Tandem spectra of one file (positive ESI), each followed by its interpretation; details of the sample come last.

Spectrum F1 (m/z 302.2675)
73.028 9 C3H5O2+
88.076 5 C4H10NO+
102.055 3 C4H8NO2+
102.091 2 C5H12NO+
134.081 2 C5H12NO3+ loss of C12H24
230.248 12 C14H32NO+ loss of C3H4O2
240.231 2
256.263 24 C16H34NO+ loss of CH2O2
284.258 2 C17H34NO2+ loss of H2O
302.269 100 precursor
C17H36NO3+; most likely C17H35NO3 as [M+H]+. No structure assigned. (p = 0.74). Elutes at 5.5 min.

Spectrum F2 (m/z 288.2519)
57.070 3 C4H9+
70.065 3 C4H8N+
73.028 27 C3H5O2+
88.076 20 C4H10NO+
102.055 10 C4H8NO2+ loss of C12H26O
106.086 6 C4H12NO2+ loss of C12H22O
116.071 55 C5H10NO2+ loss of C11H24O
227.200 9 C14H27O2+ loss of C2H7NO
270.242 3 C16H32NO2+ loss of H2O
288.253 100 precursor
C16H34NO3+; most likely C16H33NO3 as [M+H]+. No structure assigned. (p = 0.86). Elutes at 5.5 min.

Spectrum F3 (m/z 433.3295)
69.034 7 C4H5O+
99.080 9 C6H11O+
125.096 100 C8H13O+
149.096 12 C10H13O+
215.179 69 C16H23+
273.221 7 C19H29O+ loss of C8H16O3
299.236 14 C21H31O+ loss of C6H14O3
317.248 20 C21H33O2+ loss of C6H12O2
397.308 8 C27H41O2+ loss of 2 H2O
415.320 55 C27H43O3+ loss of H2O
Ion formula C27H45O4+; adduct and structure open. (p = 0.99). Elutes at 5.5 min.

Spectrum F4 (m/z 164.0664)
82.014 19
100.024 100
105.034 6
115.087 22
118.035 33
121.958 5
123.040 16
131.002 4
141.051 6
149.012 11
Unknown. Elutes at 5.5 min.

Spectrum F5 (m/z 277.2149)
67.054 21 C5H7+
79.054 15 C6H7+ loss of C12H22O2
81.070 22 C6H9+ loss of C12H20O2
93.070 31 C7H9+ loss of C11H20O2
95.085 17 C7H11+ loss of C11H18O2
107.085 27 C8H11+ loss of C10H18O2
121.101 100 C9H13+ loss of C9H16O2
135.117 60 C10H15+ loss of C8H14O2
149.133 15 C11H17+ loss of C7H12O2
277.216 67 precursor
Ion formula C18H29O2+; adduct and structure open. Likely class: Fatty Acyls. (p = 1.00). Elutes at 5.6 min.

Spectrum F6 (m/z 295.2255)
81.070 36 C6H9+
93.070 27 C7H9+
95.085 31 C7H11+
121.101 89 C9H13+ loss of C9H18O3
123.044 26 C7H7O2+ loss of C11H24O
135.117 73 C10H15+ loss of C8H16O3
137.060 100 C8H9O2+ loss of C10H22O
147.117 39 C11H15+ loss of C7H16O3
277.180 31
277.216 79 C18H29O2+ loss of H2O
Ion formula C18H31O3+; adduct and structure open. (p = 1.00). Elutes at 5.6 min.

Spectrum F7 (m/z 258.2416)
57.070 10 C4H9+
58.065 12 C3H8N+
72.081 30 C4H10N+ loss of C11H22O2
86.060 16 C4H8NO+ loss of C11H24O
88.076 16 C4H10NO+ loss of C11H22O
118.086 48 C5H12NO2+ loss of C10H20
212.237 9 C14H30N+ loss of CH2O2
228.232 22 C14H30NO+ loss of CH2O
240.232 21 C15H30NO+ loss of H2O
258.243 100 precursor
Ion formula C15H32NO2+; adduct and structure open. (p = 0.98). Elutes at 5.6 min.

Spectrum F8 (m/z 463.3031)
85.065 47 C5H9O+
113.060 52 C6H9O2+
267.174 78
271.205 52 C19H27O+ loss of C8H16O5
285.185 100 C19H25O2+ loss of C8H18O4
297.221 31 C21H29O+ loss of C6H14O5
303.195 25 C19H27O3+ loss of C8H16O3
387.252 27 C24H35O4+ loss of C3H8O2
409.273 23 C27H37O3+ loss of 3 H2O
445.294 46 C27H41O5+ loss of H2O
Ion formula C27H43O6+; adduct and structure open. (p = 0.99). Elutes at 5.6 min.

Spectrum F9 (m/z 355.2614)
107.085 8 C8H11+
145.101 9 C11H13+
147.117 7 C11H15+
159.117 10 C12H15+ loss of C12H20O2
199.148 9 C15H19+ loss of C9H16O2
213.163 15 C16H21+ loss of C8H14O2
227.179 8 C17H23+ loss of C7H12O2
245.153 11 C16H21O2+ loss of C8H14
337.252 7 C24H33O+ loss of H2O
355.263 100 precursor
Ion formula C24H35O2+; adduct and structure open. Likely class: Steroids and steroid derivatives. (p = 1.00). Elutes at 5.6 min.

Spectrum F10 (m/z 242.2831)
57.070 12 C4H9+ loss of C12H27N
71.086 16 C5H11+ loss of C11H25N
130.159 12 C8H20N+ loss of C8H16
242.284 100 precursor
Ion formula C16H36N+; adduct and structure open. (p = 1.00). Elutes at 5.6 min.

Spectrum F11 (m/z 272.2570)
57.070 4 C4H9+
58.065 14 C3H8N+
71.086 3 C5H11+
104.071 21 C4H10NO2+ loss of C12H24
113.071 5
212.238 3 C14H30N+ loss of C2H4O2
230.248 37 C14H32NO+ loss of C2H2O
231.251 12
254.247 4 C16H32NO+ loss of H2O
272.258 100 precursor
Ion formula C16H34NO2+; adduct and structure open. (p = 1.00). Elutes at 5.7 min.
Ranked candidates for C16H33NO2 [M+H]+: 2-(Dodecyldimethylammonio)acetate, CCCCCCCCCCCC[N+](C)(C)CC(=O)[O-]: 0.30; N-dodecyl-N-(2-hydroxyethyl)acetamide, CCCCCCCCCCCCN(CCO)C(C)=O: 0.07; none of these: 0.63

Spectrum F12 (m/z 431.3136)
121.065 13 C8H9O+
165.091 18 C10H13O2+
179.107 24 C11H15O2+
215.179 74 C16H23+
253.195 11 C19H25+ loss of C8H18O4
271.205 14 C19H27O+ loss of C8H16O3
317.247 29 C21H33O2+ loss of C6H10O2
395.294 15 C27H39O2+ loss of 2 H2O
413.304 100 C27H41O3+ loss of H2O
431.317 9 precursor
Ion formula C27H43O4+; adduct and structure open. (p = 1.00). Elutes at 5.7 min.

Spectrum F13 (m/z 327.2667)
107.085 9 C8H11+
147.117 14 C11H15+ loss of C12H20O
149.132 11 C11H17+ loss of C12H18O
161.132 16 C12H17+ loss of C11H18O
163.148 8 C12H19+ loss of C11H16O
201.164 16 C15H21+ loss of C8H14O
213.164 8 C16H21+ loss of C7H14O
215.179 100 C16H23+ loss of C7H12O
309.257 40 C23H33+ loss of H2O
327.268 59 precursor
Ion formula C23H35O+; adduct and structure open. (p = 1.00). Elutes at 5.7 min.

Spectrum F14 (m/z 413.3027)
85.065 10 C5H9O+
109.065 10 C7H9O+
137.096 11 C9H13O+
165.091 24 C10H13O2+
179.107 21 C11H15O2+
215.179 100 C16H23+ loss of C11H18O3
253.195 29 C19H25+ loss of C8H16O3
271.204 19
395.294 28 C27H39O2+ loss of H2O
413.306 50 precursor
Ion formula C27H41O3+; adduct and structure open. (p = 0.99). Elutes at 5.7 min.

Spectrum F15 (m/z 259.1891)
81.070 69 C6H9+ loss of C8H18O4
95.085 91 C7H11+ loss of C7H16O4
107.085 54 C8H11+ loss of C6H16O4
109.101 100 C8H13+ loss of C6H14O4
145.101 21 C11H13+ loss of C3H14O4
163.148 38 C12H19+ loss of C2H8O4
177.164 27 C13H21+ loss of CH6O4
187.148 84 C14H19+ loss of H8O4
205.159 23 C14H21O+ loss of 3 H2O
223.169 37 C14H23O2+ loss of 2 H2O
C14H27O4+; most likely C14H26O4 as [M+H]+. No structure assigned. (p = 0.98). Elutes at 5.7 min.

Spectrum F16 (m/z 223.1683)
67.054 25 C5H7+ loss of C9H16O2
81.070 94 C6H9+ loss of C8H14O2
93.070 17 C7H9+ loss of C7H14O2
95.085 100 C7H11+ loss of C7H12O2
107.085 33 C8H11+ loss of C6H12O2
109.101 87 C8H13+ loss of C6H10O2
163.148 30 C12H19+ loss of C2H4O2
187.148 44 C14H19+ loss of 2 H2O
205.158 19 C14H21O+ loss of H2O
223.169 45 precursor
Ion formula C14H23O2+; adduct and structure open. (p = 1.00). Elutes at 5.7 min.

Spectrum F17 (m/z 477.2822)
99.044 100 C5H7O2+
127.039 62 C6H7O3+
145.050 19 C6H9O4+
265.158 14
267.174 56 C19H23O+
285.185 71 C19H25O2+ loss of C8H16O5
297.221 47 C21H29O+ loss of C6H12O6
303.196 18 C19H27O3+ loss of C8H14O4
423.254 21 C27H35O4+ loss of 3 H2O
441.262 36 C27H37O5+ loss of 2 H2O
Ion formula C27H41O7+; adduct and structure open. Likely class: Steroids and steroid derivatives. (p = 0.98). Elutes at 5.7 min.

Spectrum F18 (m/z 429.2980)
121.065 16 C8H9O+
161.132 12 C12H17+
165.091 18 C10H13O2+
179.107 20 C11H15O2+
231.174 25 C16H23O+ loss of C11H18O3
251.179 13 C19H23+ loss of C8H18O4
269.190 32 C19H25O+ loss of C8H16O3
315.231 34 C21H31O2+ loss of C6H10O2
393.278 16 C27H37O2+ loss of 2 H2O
411.289 100 C27H39O3+ loss of H2O
Ion formula C27H41O4+; adduct and structure open. (p = 1.00). Elutes at 5.7 min.

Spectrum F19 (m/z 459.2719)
99.044 21 C5H7O2+
109.101 11 C8H13+
143.086 13 C11H11+
149.096 15 C10H13O+
229.159 17 C16H21O+
247.169 16 C16H23O2+
267.174 24 C19H23O+ loss of C8H16O5
285.185 100 C19H25O2+ loss of C8H14O4
441.257 21
459.269 13 precursor
Ion formula C27H39O6+; adduct and structure open. (p = 0.94). Elutes at 5.8 min.

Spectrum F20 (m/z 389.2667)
95.085 15 C7H11+
119.085 8 C9H11+
143.070 8 C7H11O3+
173.133 7 C13H17+
215.179 100 C16H23+ loss of C8H14O4
239.179 8 C18H23+ loss of C6H14O4
255.209 9
353.247 19 C24H33O2+ loss of 2 H2O
371.257 18 C24H35O3+ loss of H2O
389.269 39 precursor
Ion formula C24H37O4+; adduct and structure open. (p = 1.00). Elutes at 5.8 min.

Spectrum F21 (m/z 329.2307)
81.070 31 C6H9+
95.086 30 C7H11+
109.101 26 C8H13+
123.117 17 C9H15+
135.117 17 C10H15+ loss of C8H18O5
229.195 18 C17H25+ loss of CH8O5
247.205 19 C17H27O+ loss of CH6O4
265.216 32 C17H29O2+ loss of CH2O2 + H2O
275.200 56 C18H27O2+ loss of 3 H2O
293.211 100 C18H29O3+ loss of 2 H2O
Ion formula C18H33O5+; adduct and structure open. (p = 1.00). Elutes at 5.8 min.

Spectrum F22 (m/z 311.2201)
67.054 42 C5H7+
81.070 94 C6H9+
95.085 94 C7H11+
109.101 70 C8H13+
121.101 46 C9H13+ loss of C9H18O4
123.117 43 C9H15+ loss of C9H16O4
135.117 56 C10H15+ loss of C8H16O4
247.205 39 C17H27O+ loss of CH2O2 + H2O
275.200 100 C18H27O2+ loss of 2 H2O
293.211 90 C18H29O3+ loss of H2O
Ion formula C18H31O4+; adduct and structure open. (p = 1.00). Elutes at 5.8 min.

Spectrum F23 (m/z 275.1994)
81.070 20 C6H9+ loss of C12H18O2
105.070 23 C8H9+ loss of C10H18O2
119.086 20 C9H11+ loss of C9H16O2
121.101 20 C9H13+ loss of C9H14O2
133.101 48 C10H13+ loss of C8H14O2
147.117 30 C11H15+ loss of C7H12O2
161.030 26
256.264 23
257.190 31 C18H25O+ loss of H2O
275.200 100 precursor
Ion formula C18H27O2+; adduct and structure open. Possibly formed in the source. (p = 1.00). Elutes at 5.8 min.

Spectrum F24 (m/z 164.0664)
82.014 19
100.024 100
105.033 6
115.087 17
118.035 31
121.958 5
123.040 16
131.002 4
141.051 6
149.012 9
No annotation. Elutes at 5.9 min.

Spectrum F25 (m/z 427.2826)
95.086 22 C7H11+
99.044 21 C5H7O2+
159.117 21 C12H15+
211.097 34 C11H15O4+
215.179 40 C16H23+
217.049 33 C12H9O4+
253.195 100 C19H25+ loss of C8H14O4
271.206 24 C19H27O+ loss of C8H12O3
409.271 31
427.284 36 precursor
Ion formula C27H39O4+; adduct and structure open. Likely class: Steroids and steroid derivatives. (p = 0.98). Elutes at 5.9 min.

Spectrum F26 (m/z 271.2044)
107.086 7 C8H11+ loss of C11H16O
145.101 12 C11H13+ loss of C8H14O
147.117 10 C11H15+ loss of C8H12O
157.101 6 C12H13+ loss of C7H14O
159.117 14 C12H15+ loss of C7H12O
161.133 9 C12H17+ loss of C7H10O
171.117 8 C13H15+ loss of C6H12O
230.247 8
253.195 70 C19H25+ loss of H2O
271.206 100 precursor
Ion formula C19H27O+; adduct and structure open. (p = 1.00) May be an in-source fragment of F25. Elutes at 5.9 min.

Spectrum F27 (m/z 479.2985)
113.060 6 C6H9O2+
121.065 9 C8H9O+
179.106 9 C11H15O2+
255.174 19 C18H23O+
273.185 100 C18H25O2+
283.170 15
301.180 92 C19H25O3+ loss of C8H18O4
385.237 9 C24H33O4+ loss of C3H10O3
403.248 8 C24H35O5+ loss of C3H8O2
461.288 13 C27H41O6+ loss of H2O
Ion formula C27H43O7+; adduct and structure open. (p = 1.00). Elutes at 5.9 min.

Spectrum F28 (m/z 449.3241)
113.060 9 C6H9O2+
253.195 13
255.211 45 C19H27+ loss of C8H18O5
271.206 30 C19H27O+ loss of C8H18O4
273.221 100 C19H29O+ loss of C8H16O4
289.216 12 C19H29O2+ loss of C8H16O3
355.263 8 C24H35O2+ loss of C3H10O3
395.294 7 C27H39O2+ loss of 3 H2O
413.304 17 C27H41O3+ loss of 2 H2O
431.315 14 C27H43O4+ loss of H2O
Ion formula C27H45O5+; adduct and structure open. (p = 0.99). Elutes at 6.0 min.

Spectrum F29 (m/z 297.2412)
67.054 39 C5H7+
81.070 85 C6H9+
95.086 100 C7H11+
109.101 63 C8H13+ loss of C10H20O3
121.101 28 C9H13+ loss of C9H20O3
123.117 35 C9H15+ loss of C9H18O3
135.117 31 C10H15+ loss of C8H18O3
201.072 21
261.221 39 C18H29O+ loss of 2 H2O
279.232 52 C18H31O2+ loss of H2O
Ion formula C18H33O3+; adduct and structure open. (p = 1.00). Elutes at 6.0 min.

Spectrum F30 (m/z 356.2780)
60.045 30 C2H6NO+
81.070 16 C6H9+
95.086 20 C7H11+
109.101 13 C8H13+
121.101 7 C9H13+
261.221 7 C18H29O+ loss of C2H9NO3
279.232 8 C18H31O2+ loss of C2H7NO2
296.259 13 C18H34NO2+ loss of C2H4O2
314.269 25 C18H36NO3+ loss of C2H2O
356.279 100 precursor
Ion formula C20H38NO4+; adduct and structure open. (p = 1.00). Elutes at 6.0 min.

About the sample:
Organism or sample type: Ovis aries
Acquired on: Q Exactive
Study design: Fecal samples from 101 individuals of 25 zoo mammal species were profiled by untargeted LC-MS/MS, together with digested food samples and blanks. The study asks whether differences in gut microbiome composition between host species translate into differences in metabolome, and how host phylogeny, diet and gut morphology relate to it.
Extract: 50% methanol
Method: LC-MS/MS, Q Exactive, DDA
Material: feces
Study: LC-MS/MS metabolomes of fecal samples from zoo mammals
Keywords: Feces
